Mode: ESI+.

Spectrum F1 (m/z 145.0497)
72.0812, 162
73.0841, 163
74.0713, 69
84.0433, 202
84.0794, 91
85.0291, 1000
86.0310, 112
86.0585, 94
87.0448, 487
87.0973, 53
Fragment formulas: 87.0448 C4H7O2+, 85.0291 C4H5O2+. The ion is C6H9O4+. Retention time: 85 s.

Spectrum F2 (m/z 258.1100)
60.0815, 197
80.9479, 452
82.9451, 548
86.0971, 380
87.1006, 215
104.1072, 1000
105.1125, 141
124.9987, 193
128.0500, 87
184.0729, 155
Fragment formulas: 184.0729 C5H15NO4P+, 104.1072 C5H14NO+, 86.0971 C5H12N+, 60.0815 C3H10N+. The ion is C8H21NO6P+. Class: Glycerophospholipids. Retention time: 72 s.

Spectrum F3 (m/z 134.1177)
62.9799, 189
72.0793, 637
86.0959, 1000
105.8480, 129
Likely formula C6H15NO2 ([M+H]+, ion C6H16NO2+). Retention time: 88 s.
Possible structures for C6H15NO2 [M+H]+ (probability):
- 1-[hydroxymethyl(propyl)amino]ethanol, CCCN(CO)C(C)O 0.17
- something else 0.83

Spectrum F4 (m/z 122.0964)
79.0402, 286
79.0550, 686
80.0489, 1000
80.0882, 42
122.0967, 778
Fragment formulas: 80.0489 C5H6N+, 79.0550 C6H7+. Likely formula C8H11N ([M+H]+, ion C8H12N+). Retention time: 105 s.
Possible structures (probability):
- 2-prop-1-enyl-2,3-dihydropyridine, CC=CC1CC=CC=N1 as [M+H]+ 0.28
- 1-propylpyridin-1-ium, CCC[n+]1ccccc1 as [M]+ 0.04
- something else 0.68

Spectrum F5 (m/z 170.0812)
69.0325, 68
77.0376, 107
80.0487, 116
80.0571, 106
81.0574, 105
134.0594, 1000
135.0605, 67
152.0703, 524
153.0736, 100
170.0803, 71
Assigned ions: 152.0703 C8H10NO2+, 134.0594 C8H8NO+, 80.0487 C5H6N+. Likely formula C8H11NO3 ([M+H]+, ion C8H12NO3+). Retention time: 91 s.
Possible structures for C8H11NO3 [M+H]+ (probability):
- pyridoxine, Cc1ncc(CO)c(CO)c1O 0.48
- 5,6-bis(hydroxymethyl)-2-methylpyridin-3-ol, Cc1nc(CO)c(CO)cc1O 0.08
- 2,5-bis(hydroxymethyl)-4-methylpyridin-3-ol, Cc1c(CO)cnc(CO)c1O 0.04
- 3,5-bis(hydroxymethyl)-6-methyl-1H-pyridin-2-one, Cc1[nH]c(=O)c(CO)cc1CO 0.04
- [4,5-bis(hydroxymethyl)-3-pyridinyl]methanol, OCc1cncc(CO)c1CO 0.04
- something else 0.32

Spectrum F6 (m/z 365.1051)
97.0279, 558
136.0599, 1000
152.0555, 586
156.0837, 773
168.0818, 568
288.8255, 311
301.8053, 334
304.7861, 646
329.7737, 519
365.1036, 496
Unassigned. Retention time: 189 s.

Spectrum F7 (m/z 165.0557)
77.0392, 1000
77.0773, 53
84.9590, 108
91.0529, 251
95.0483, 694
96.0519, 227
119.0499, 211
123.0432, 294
Fragments: 95.0483 C6H7O+, 77.0392 C6H5+. The ion is C9H9O3+. Retention time: 110 s.

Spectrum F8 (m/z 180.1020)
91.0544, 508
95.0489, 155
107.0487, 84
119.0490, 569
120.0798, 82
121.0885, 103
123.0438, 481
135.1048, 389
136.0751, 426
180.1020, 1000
Fragment formulas: 123.0438 C7H7O2+, 119.0490 C8H7O+, 91.0544 C7H7+. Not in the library, but it fragments like Tyrosine (NC(Cc1ccc(O)cc1)C(=O)O) offset by -1.9793 = +CH2 -O. That gives C10H13NO2 ([M+H]+). The link is tentative. Retention time: 110 s.

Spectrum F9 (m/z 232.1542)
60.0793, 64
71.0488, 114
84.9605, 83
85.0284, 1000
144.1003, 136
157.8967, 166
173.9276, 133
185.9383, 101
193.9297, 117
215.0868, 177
Fragments: 85.0284 C4H5O2+, 71.0488 C4H7O+. Fragments are those of a acylcarnitine. Mass fits CAR 4:0, C11H21NO4, as [M+H]+. Retention time: 276 s.

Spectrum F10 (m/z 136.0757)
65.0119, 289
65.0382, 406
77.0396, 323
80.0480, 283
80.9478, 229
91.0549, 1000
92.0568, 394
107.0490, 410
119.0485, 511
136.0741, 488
Assigned ions: 119.0485 C8H7O+, 91.0549 C7H7+. The ion is C8H10NO+. May be an in-source fragment. Retention time: 110 s.

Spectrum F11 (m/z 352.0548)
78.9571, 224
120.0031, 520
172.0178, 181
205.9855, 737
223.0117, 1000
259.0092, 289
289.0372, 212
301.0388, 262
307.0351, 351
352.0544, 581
The ion is best explained as C15H12F2N3O3S+. Retention time: 91 s.

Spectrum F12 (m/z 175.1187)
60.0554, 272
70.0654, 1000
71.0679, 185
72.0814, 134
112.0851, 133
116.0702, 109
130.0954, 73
Fragments: 116.0702 C5H10NO2+, 72.0814 C4H10N+, 70.0654 C4H8N+. Putatively Arginine (C6H14N4O2, [M+H]+): N=C(N)NCCCC(N)C(=O)O. Retention time: 66 s.

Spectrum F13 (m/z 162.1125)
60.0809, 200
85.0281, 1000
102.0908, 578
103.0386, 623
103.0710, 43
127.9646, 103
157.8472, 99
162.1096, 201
Assigned ions: 103.0386 C4H7O3+, 102.0908 C5H12NO+, 85.0281 C4H5O2+, 60.0809 C3H10N+. The ion is C7H16NO3+. Retention time: 69 s.

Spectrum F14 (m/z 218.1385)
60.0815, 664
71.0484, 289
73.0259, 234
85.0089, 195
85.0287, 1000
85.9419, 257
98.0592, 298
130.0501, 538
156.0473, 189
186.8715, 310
Fragment formulas: 130.0501 C5H8NO3+, 98.0592 C5H8NO+, 85.0287 C4H5O2+, 60.0815 C3H10N+. The ion is C10H20NO4+. Retention time: 157 s.

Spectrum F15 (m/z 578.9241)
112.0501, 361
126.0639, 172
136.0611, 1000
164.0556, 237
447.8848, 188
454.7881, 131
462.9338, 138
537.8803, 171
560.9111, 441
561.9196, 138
C16H7BrF2KN8O7+ fits the precursor and fragments; [M+K]+ of C16H7BrF2N8O7. Structure not assigned. Retention time: 159 s.

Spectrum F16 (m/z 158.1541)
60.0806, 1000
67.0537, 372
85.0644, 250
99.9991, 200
Fragments: 85.0644 C5H9O+, 67.0537 C5H7+, 60.0806 C3H10N+. Likely formula C9H19NO ([M+H]+, ion C9H20NO+). Retention time: 103 s.

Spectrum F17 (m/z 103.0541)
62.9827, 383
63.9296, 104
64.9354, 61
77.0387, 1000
The ion is C8H7+. Retention time: 214 s.

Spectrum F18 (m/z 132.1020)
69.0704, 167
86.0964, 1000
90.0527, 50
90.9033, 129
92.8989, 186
Fragments: 86.0964 C5H12N+, 69.0704 C5H9+. Likely formula C6H13NO2 ([M+H]+, ion C6H14NO2+). Retention time: 145 s.
Possible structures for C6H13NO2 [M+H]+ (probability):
- Isoleucine, CCC(C)C(N)C(=O)O 0.30
- Leucine, CC(C)CC(N)C(=O)O 0.11
- Norleucine, CCCCC(N)C(=O)O 0.07
- something else 0.52

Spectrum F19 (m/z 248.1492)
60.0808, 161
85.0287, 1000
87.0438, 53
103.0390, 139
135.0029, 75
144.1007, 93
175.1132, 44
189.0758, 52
Losses: C3H9N (trimethylamine) to 189.0758. Diagnostic: 85.0287 acylcarnitine marker, 60.0808 protonated trimethylamine. C11H21NO5, seen as [M+H]+: CAR 4:0;O. The places of the oxygens and of any double bond are not determined. Retention time: 94 s.

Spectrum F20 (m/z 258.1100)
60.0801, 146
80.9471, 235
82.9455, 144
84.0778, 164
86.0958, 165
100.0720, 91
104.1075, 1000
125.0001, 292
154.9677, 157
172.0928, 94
Fragment formulas: 125.0001 C2H6O4P+, 104.1075 C5H14NO+, 86.0958 C5H12N+. The ion is C8H21NO6P+. Retention time: 102 s.

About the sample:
Organism: Homo sapiens
MS platform: 6540 Q-TOF LC/MS
Material: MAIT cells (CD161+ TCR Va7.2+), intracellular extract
Treatment: unstimulated control
Time: 16 h
Title: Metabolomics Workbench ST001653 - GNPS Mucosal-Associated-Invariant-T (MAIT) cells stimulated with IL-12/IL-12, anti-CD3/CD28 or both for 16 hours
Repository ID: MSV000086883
